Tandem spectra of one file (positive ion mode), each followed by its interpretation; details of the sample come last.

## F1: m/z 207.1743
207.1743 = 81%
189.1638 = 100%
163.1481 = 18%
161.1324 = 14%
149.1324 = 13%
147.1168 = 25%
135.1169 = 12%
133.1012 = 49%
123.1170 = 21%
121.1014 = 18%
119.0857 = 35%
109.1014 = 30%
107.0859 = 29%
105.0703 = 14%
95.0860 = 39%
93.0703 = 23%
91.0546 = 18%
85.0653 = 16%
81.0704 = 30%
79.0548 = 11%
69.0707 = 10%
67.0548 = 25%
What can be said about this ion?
The ion is C14H23O+. (p = 1.00). RT = 569 s.
Annotated peaks: m/z 207.1743 C14H23O+ precursor; m/z 189.1638 C14H21+ (loss of H2O); m/z 163.1481 C12H19+ (loss of C2H4O); m/z 161.1324 C12H17+ (loss of C2H6O); m/z 149.1324 C11H17+ (loss of C3H6O); m/z 147.1168 C11H15+ (loss of C3H8O); m/z 135.1169 C10H15+ (loss of C4H8O); m/z 133.1012 C10H13+ (loss of C4H10O); m/z 123.1170 C9H15+ (loss of C5H8O); m/z 121.1014 C9H13+ (loss of C5H10O); m/z 119.0857 C9H11+ (loss of C5H12O); m/z 109.1014 C8H13+ (loss of C6H10O); m/z 107.0859 C8H11+ (loss of C6H12O); m/z 105.0703 C8H9+ (loss of C6H14O); m/z 95.0860 C7H11+ (loss of C7H12O); m/z 93.0703 C7H9+ (loss of C7H14O); m/z 91.0546 C7H7+ (loss of C7H16O); m/z 85.0653 C5H9O+ (loss of C9H14); m/z 81.0704 C6H9+ (loss of C8H14O); m/z 79.0548 C6H7+ (loss of C8H16O); m/z 69.0707 C5H9+ (loss of C9H14O); m/z 67.0548 C5H7+ (loss of C9H16O)

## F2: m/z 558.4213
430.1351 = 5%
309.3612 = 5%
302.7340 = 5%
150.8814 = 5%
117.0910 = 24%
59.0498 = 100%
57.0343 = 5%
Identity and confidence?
Best structure, with high confidence: PPG (9), CC(O)COC(C)COC(C)COC(C)COC(C)COC(C)COC(C)COC(C)COC(C)CO (C27H56O10, [M+NH4]+). (p = 0.96). RT = 559 s.
Candidates for C27H56O10 [M+NH4]+, with the chance of each: PPG (9), CC(O)COC(C)COC(C)COC(C)COC(C)COC(C)COC(C)COC(C)COC(C)CO 0.96; something else 0.04
Annotated peaks: m/z 117.0910 C6H13O2+; m/z 59.0498 C3H7O+; m/z 57.0343 C3H5O+

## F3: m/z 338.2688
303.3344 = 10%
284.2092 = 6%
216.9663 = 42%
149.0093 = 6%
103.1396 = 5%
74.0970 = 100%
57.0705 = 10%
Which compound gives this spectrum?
The ion is C20H36NO3+. (p = 0.91). RT = 566 s.
Annotated peaks: m/z 57.0705 C4H9+

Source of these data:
Organism: Desmonostoc sp. PCC 7906
MS platform: Q Exactive HF
This injection: method: C18 reverse phase, positive ESI, Q Exactive HF; extract: solid-phase extraction of supernatant; material: culture supernatant (SPE)
Data set: Native metabolomics cyanobacteria protease screen
Accession: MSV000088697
